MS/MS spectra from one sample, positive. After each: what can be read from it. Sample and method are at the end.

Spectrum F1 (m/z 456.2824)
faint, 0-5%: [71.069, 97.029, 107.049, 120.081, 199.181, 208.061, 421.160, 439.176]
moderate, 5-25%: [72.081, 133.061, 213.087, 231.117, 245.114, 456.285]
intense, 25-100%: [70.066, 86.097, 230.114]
C21H38N5O6+; most likely C21H37N5O6 as [M+H]+. No structure assigned. Likely class: Polypeptides. Confidence 0.98. RT 360 s.
Peak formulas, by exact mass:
- 70.066 C4H8N+
- 72.081 C4H10N+
- 86.097 C5H12N+
- 133.061 C4H9N2O3+
- 199.181 C11H23N2O+
- 213.087 C9H13N2O4+
- 230.114 C9H16N3O4+
- 245.114 C10H17N2O5+
- 456.285 precursor

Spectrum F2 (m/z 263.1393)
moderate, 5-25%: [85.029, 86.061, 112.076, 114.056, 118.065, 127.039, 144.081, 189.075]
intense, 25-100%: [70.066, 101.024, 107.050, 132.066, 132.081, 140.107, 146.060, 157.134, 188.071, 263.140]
C14H19N2O3+; most likely C14H18N2O3 as [M+H]+. No structure assigned. Confidence 1.00. RT 361 s.
Peak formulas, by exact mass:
- 70.066 C4H8N+
- 85.029 C4H5O2+
- 86.061 C4H8NO+
- 101.024 C4H5O3+
- 107.050 C7H7O+
- 112.076 C6H10NO+
- 114.056 C5H8NO2+
- 118.065 C8H8N+
- 127.039 C6H7O3+
- 132.066 C5H10NO3+
- 132.081 C9H10N+
- 140.107 C8H14NO+
- 144.081 C10H10N+
- 146.060 C9H8NO+
- 188.071 C11H10NO2+ loss of C3H9NO
- 263.140 precursor

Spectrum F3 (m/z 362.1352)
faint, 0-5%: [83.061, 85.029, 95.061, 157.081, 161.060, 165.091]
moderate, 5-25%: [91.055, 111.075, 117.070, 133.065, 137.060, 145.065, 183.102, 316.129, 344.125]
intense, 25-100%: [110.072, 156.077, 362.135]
C17H20N3O6+; most likely C17H19N3O6 as [M+H]+. No structure assigned. Likely class: Carboxylic acids and derivatives. Confidence 0.97. RT 361 s.
Peak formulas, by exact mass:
- 91.055 C7H7+
- 95.061 C5H7N2+
- 110.072 C5H8N3+
- 117.070 C9H9+
- 133.065 C9H9O+
- 137.060 C8H9O2+
- 145.065 C10H9O+
- 156.077 C6H10N3O2+
- 165.091 C10H13O2+
- 183.102 C10H15O3+
- 344.125 C17H18N3O5+ loss of H2O
- 362.135 precursor

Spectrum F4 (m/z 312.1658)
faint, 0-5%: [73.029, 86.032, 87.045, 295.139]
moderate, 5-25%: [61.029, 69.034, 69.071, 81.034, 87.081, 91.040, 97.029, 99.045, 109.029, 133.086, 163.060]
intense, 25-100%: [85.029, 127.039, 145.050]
C12H26NO8+; most likely C12H22O8 as [M+NH4]+. No structure assigned. Confidence 0.98. RT 362 s.
Peak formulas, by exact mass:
- 61.029 C2H5O2+
- 69.034 C4H5O+
- 69.071 C5H9+
- 73.029 C3H5O2+
- 81.034 C5H5O+
- 85.029 C4H5O2+
- 87.045 C4H7O2+
- 87.081 C5H11O+
- 91.040 C3H7O3+
- 97.029 C5H5O2+
- 99.045 C5H7O2+
- 109.029 C6H5O2+
- 127.039 C6H7O3+
- 133.086 C6H13O3+
- 145.050 C6H9O4+
- 163.060 C6H11O5+

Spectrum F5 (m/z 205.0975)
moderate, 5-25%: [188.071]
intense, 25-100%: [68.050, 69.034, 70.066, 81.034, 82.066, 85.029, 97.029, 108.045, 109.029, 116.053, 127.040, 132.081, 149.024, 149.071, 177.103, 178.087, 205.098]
The ion is C11H13N2O2+. Confidence 0.98. RT 362 s.
Peak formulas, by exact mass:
- 68.050 C4H6N+
- 69.034 C4H5O+
- 70.066 C4H8N+
- 81.034 C5H5O+
- 82.066 C5H8N+
- 85.029 C4H5O2+
- 97.029 C5H5O2+
- 108.045 C6H6NO+ loss of C5H7NO
- 109.029 C6H5O2+ loss of C5H8N2
- 132.081 C9H10N+ loss of C2H3NO2
- 149.071 C8H9N2O+ loss of C3H4O
- 177.103 C10H13N2O+ loss of CO
- 178.087 C10H12NO2+ loss of HCN
- 188.071 C11H10NO2+ loss of NH3
- 205.098 precursor

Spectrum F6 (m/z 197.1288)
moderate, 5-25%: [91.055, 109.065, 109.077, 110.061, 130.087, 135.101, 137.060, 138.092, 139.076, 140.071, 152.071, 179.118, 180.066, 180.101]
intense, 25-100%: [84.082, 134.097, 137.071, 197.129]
The ion is C10H17N2O2+. Confidence 1.00. RT 362 s.
Peak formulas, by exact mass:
- 84.082 C5H10N+
- 91.055 C7H7+
- 109.065 C7H9O+ loss of C3H8N2O
- 109.077 C6H9N2+ loss of C4H8O2
- 110.061 C6H8NO+ loss of C4H9NO
- 130.087 C6H12NO2+ loss of C4H5N
- 134.097 C9H12N+ loss of CH5NO2
- 137.060 C8H9O2+ loss of C2H8N2
- 137.071 C7H9N2O+ loss of C3H8O
- 138.092 C8H12NO+ loss of C2H5NO
- 139.076 C8H11O2+ loss of C2H6N2
- 140.071 C7H10NO2+ loss of C3H7N
- 152.071 C8H10NO2+ loss of C2H7N
- 197.129 precursor
Structure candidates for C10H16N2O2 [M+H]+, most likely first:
- alpha-Amino-1H-pyrrole-1-hexanoic acid, NC(CCCCn1cccc1)C(=O)O, p=18%
- Amyclenomycin, NC1C=CC(CCC(N)C(=O)O)C=C1, p=6%
- something else, p=76%

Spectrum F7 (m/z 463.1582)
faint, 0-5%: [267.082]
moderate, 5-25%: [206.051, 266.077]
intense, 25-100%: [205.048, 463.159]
C21H28NaO10+; most likely C21H28O10 as [M+Na]+. No structure assigned. Confidence 0.90. RT 362 s.
Peak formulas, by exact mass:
- 205.048 C9H10NaO4+
- 266.077 C11H15NaO6+•
- 463.159 precursor
Structure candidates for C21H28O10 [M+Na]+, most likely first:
- COc1cc(C(O)C(CO)Oc2c(OC)cc(C(O)C(O)CO)cc2OC)ccc1O, p=23%
- something else, p=77%

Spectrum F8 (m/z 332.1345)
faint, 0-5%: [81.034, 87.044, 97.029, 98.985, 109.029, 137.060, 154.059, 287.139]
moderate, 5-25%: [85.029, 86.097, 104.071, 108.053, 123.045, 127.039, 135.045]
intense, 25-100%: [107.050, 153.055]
C14H22NO8+; most likely C14H18O8 as [M+NH4]+. No structure assigned. Confidence 0.98. RT 362 s.
Peak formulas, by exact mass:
- 85.029 C4H5O2+
- 107.050 C7H7O+
- 123.045 C7H7O2+
- 127.039 C6H7O3+
- 135.045 C8H7O2+
- 153.055 C8H9O3+

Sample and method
Sample origin: Cyrtopodium glutiniferum
MS platform: Q Exactive Plus
Preparation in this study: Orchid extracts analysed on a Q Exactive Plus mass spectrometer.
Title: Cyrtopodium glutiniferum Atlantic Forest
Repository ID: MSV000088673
